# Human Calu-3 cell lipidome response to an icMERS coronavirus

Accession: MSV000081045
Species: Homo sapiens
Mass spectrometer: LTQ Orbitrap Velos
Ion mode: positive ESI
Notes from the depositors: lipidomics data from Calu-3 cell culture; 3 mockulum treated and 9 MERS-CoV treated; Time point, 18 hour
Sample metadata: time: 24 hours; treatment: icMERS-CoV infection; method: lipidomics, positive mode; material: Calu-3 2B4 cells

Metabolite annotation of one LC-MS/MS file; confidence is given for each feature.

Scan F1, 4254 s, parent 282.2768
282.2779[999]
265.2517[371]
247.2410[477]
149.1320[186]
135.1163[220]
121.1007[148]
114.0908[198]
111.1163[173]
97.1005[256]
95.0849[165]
Lipid FA 18:1 amide (C18H35NO, [M+H]+), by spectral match. (fatty acid amide).
Assigned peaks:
95.0849: C7H11+ (C11H25NO lost)
97.1005: C7H13+ (C11H23NO lost)
111.1163: C8H15+ (C10H21NO lost)
114.0908: C6H12NO+ (C12H24 lost)
121.1007: C9H13+ (C9H23NO lost)
135.1163: C10H15+ (C8H21NO lost)
149.1320: C11H17+ (C7H19NO lost)
247.2410: C18H31+ (H2O + NH3 lost)
265.2517: C18H33O+ (NH3 lost)
282.2779: C18H36NO+ (precursor)

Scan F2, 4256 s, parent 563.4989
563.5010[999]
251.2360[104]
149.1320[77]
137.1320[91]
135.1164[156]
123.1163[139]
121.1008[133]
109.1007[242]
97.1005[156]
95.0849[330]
Ion formula C36H67O4+; adduct and structure open. Likely class: Glycerolipids.
Assigned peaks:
95.0849: C7H11+
97.1005: C7H13+
109.1007: C8H13+
121.1008: C9H13+
123.1163: C9H15+
135.1164: C10H15+
137.1320: C10H17+
149.1320: C11H17+
251.2360: C17H31O+
563.5010: C36H67O4+ (precursor)

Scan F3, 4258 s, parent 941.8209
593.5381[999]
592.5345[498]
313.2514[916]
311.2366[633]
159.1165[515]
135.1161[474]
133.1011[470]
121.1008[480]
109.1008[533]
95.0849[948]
Ion formula C59H109N2O6+; adduct and structure open. This ion alone may not settle the call.
Assigned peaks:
95.0849: C7H11+
109.1008: C8H13+
121.1008: C9H13+
133.1011: C10H13+
135.1161: C10H15+
159.1165: C12H15+
311.2366: C22H31O+
313.2514: C22H33O+
593.5381: C40H69N2O+

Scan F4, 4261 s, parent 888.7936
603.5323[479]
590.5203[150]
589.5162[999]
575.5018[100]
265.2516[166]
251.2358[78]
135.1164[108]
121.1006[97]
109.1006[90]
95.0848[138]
Lipid: TG 53:3 (C56H102O6, [M+NH4]+).
Assigned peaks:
95.0848: C7H11+
109.1006: C8H13+
121.1006: C9H13+
135.1164: C10H15+
251.2358: C17H31O+
265.2516: C18H33O+
575.5018: C37H67O4+
589.5162: C38H69O4+
603.5323: C39H71O4+

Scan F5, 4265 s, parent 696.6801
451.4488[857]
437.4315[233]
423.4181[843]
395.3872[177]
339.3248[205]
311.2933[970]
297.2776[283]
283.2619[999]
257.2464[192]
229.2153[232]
C44H90NO4+; most likely C44H86O4 as [M+NH4]+. No structure assigned.
Assigned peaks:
229.2153: C14H29O2+
257.2464: C16H33O2+
283.2619: C18H35O2+
297.2776: C19H37O2+
311.2933: C20H39O2+
339.3248: C22H43O2+
395.3872: C26H51O2+
423.4181: C28H55O2+
451.4488: C30H59O2+

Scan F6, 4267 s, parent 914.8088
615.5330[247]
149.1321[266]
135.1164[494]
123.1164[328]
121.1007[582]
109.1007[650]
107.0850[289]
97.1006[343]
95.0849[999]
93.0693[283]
triacylglycerol; TG 55:4; C58H104O6; [M+NH4]+.
Assigned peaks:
93.0693: C7H9+
95.0849: C7H11+
97.1006: C7H13+
107.0850: C8H11+
109.1007: C8H13+
121.1007: C9H13+
123.1164: C9H15+
135.1164: C10H15+
149.1321: C11H17+
615.5330: C40H71O4+

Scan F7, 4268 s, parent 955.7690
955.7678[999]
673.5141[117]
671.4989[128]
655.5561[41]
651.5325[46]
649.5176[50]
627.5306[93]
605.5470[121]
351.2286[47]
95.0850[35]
Best ion formula, uncertain: C61H104NaO6+.
Assigned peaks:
95.0850: C7H11+
351.2286: C22H32NaO2+
649.5176: C43H69O4+
671.4989: C43H68NaO4+
955.7678: C61H104NaO6+ (precursor)

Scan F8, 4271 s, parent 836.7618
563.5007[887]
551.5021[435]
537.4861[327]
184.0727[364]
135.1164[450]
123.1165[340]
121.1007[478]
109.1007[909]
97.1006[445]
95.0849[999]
[M+NH4]+ of TG 49:1, C52H98O6 (rule-based lipid annotation).
Assigned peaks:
95.0849: C7H11+
97.1006: C7H13+
109.1007: C8H13+
121.1007: C9H13+
123.1165: C9H15+
135.1164: C10H15+
537.4861: C34H65O4+
551.5021: C35H67O4+
563.5007: C36H67O4+

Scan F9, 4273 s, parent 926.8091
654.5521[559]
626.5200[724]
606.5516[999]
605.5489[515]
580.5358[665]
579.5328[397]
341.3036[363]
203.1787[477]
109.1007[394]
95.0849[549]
[M+NH4]+ of TG 56:5, C59H104O6 (rule-based lipid annotation). Only the total of carbons and double bonds is known.
Assigned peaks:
95.0849: C7H11+
109.1007: C8H13+
203.1787: C15H23+
341.3036: C21H41O3+
579.5328: C37H71O4+
605.5489: C39H73O4+

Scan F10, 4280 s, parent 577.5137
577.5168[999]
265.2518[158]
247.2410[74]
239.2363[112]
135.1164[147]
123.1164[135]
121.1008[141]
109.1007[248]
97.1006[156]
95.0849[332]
Ion formula C37H69O4+; adduct and structure open. Likely class: Glycerolipids.
Assigned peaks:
95.0849: C7H11+
97.1006: C7H13+
109.1007: C8H13+
121.1008: C9H13+
123.1164: C9H15+
135.1164: C10H15+
239.2363: C16H31O+
247.2410: C18H31+
265.2518: C18H33O+
577.5168: C37H69O4+ (precursor)

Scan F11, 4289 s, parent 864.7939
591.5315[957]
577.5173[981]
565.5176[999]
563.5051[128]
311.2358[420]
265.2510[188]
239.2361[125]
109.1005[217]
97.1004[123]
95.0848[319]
Level 3: TG 51:1 | C54H102O6 | [M+NH4]+.
Assigned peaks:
95.0848: C7H11+
97.1004: C7H13+
109.1005: C8H13+
239.2361: C16H31O+
265.2510: C18H33O+
311.2358: C22H31O+
565.5176: C36H69O4+
577.5173: C37H69O4+
591.5315: C38H71O4+

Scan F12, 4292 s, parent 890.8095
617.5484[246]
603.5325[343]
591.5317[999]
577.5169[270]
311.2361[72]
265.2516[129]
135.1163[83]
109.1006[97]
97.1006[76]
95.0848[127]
triacylglycerol; TG 53:2; C56H104O6; [M+NH4]+.
Assigned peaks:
95.0848: C7H11+
97.1006: C7H13+
109.1006: C8H13+
135.1163: C10H15+
265.2516: C18H33O+
311.2361: C22H31O+
577.5169: C37H69O4+
591.5317: C38H71O4+
603.5325: C39H71O4+
617.5484: C40H73O4+

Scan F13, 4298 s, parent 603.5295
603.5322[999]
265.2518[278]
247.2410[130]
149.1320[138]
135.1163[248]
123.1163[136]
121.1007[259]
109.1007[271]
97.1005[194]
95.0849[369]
Ion formula C39H71O4+; adduct and structure open. Likely class: Glycerolipids.
Assigned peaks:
95.0849: C7H11+
97.1005: C7H13+
109.1007: C8H13+
121.1007: C9H13+
123.1163: C9H15+
135.1163: C10H15+
149.1320: C11H17+
247.2410: C18H31+
265.2518: C18H33O+
603.5322: C39H71O4+ (precursor)

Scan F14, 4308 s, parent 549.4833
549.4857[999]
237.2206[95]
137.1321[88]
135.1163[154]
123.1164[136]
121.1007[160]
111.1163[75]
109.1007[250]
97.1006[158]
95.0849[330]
Ion formula C35H65O4+; adduct and structure open. Likely class: Glycerolipids.
Assigned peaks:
95.0849: C7H11+
97.1006: C7H13+
109.1007: C8H13+
111.1163: C8H15+
121.1007: C9H13+
123.1164: C9H15+
135.1163: C10H15+
137.1321: C10H17+
237.2206: C16H29O+
549.4857: C35H65O4+ (precursor)

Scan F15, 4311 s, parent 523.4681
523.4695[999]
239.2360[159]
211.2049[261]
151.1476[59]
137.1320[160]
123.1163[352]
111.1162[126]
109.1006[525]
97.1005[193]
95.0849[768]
Ion formula C33H63O4+; adduct and structure open. Likely class: Glycerolipids.
Assigned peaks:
95.0849: C7H11+
97.1005: C7H13+
109.1006: C8H13+
111.1162: C8H15+
123.1163: C9H15+
137.1320: C10H17+
151.1476: C11H19+
211.2049: C14H27O+
239.2360: C16H31O+
523.4695: C33H63O4+ (precursor)

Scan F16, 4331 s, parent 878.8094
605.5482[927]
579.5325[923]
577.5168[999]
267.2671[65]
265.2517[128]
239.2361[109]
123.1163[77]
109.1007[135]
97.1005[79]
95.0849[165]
[M+NH4]+ of TG 52:1, C55H104O6 (rule-based lipid annotation).
Assigned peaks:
95.0849: C7H11+
97.1005: C7H13+
109.1007: C8H13+
123.1163: C9H15+
239.2361: C16H31O+
265.2517: C18H33O+
267.2671: C18H35O+
577.5168: C37H69O4+
579.5325: C37H71O4+
605.5482: C39H73O4+

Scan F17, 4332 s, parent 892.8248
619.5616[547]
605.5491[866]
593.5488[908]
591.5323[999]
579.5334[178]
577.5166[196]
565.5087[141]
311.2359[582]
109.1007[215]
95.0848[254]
[M+NH4]+ of TG 53:1, C56H106O6 (rule-based lipid annotation). Only the total of carbons and double bonds is known.
Assigned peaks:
95.0848: C7H11+
109.1007: C8H13+
311.2359: C22H31O+
577.5166: C37H69O4+
579.5334: C37H71O4+
591.5323: C38H71O4+
593.5488: C38H73O4+
605.5491: C39H73O4+
619.5616: C40H75O4+

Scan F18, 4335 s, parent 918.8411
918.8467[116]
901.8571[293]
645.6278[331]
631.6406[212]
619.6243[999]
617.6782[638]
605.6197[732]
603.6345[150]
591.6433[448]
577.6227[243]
Ion formula C58H112NO6+; adduct and structure open. Likely class: Glycerolipids.
Assigned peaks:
591.6433: C41H83O+
605.6197: C41H81O2+
918.8467: C58H112NO6+ (precursor)

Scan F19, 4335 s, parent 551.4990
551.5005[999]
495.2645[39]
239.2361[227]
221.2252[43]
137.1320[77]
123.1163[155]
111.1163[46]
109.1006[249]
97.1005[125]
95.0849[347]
Ion formula C35H67O4+; adduct and structure open. Likely class: Glycerolipids.
Assigned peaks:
95.0849: C7H11+
97.1005: C7H13+
109.1006: C8H13+
111.1163: C8H15+
123.1163: C9H15+
137.1320: C10H17+
221.2252: C16H29+
239.2361: C16H31O+
551.5005: C35H67O4+ (precursor)

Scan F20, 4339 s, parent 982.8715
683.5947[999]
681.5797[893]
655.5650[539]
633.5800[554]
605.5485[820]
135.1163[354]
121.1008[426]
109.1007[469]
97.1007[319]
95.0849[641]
[M+NH4]+ of TG 60:5, C63H112O6 (rule-based lipid annotation).
Assigned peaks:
95.0849: C7H11+
97.1007: C7H13+
109.1007: C8H13+
121.1008: C9H13+
135.1163: C10H15+
605.5485: C39H73O4+
633.5800: C41H77O4+
655.5650: C43H75O4+
681.5797: C45H77O4+
683.5947: C45H79O4+
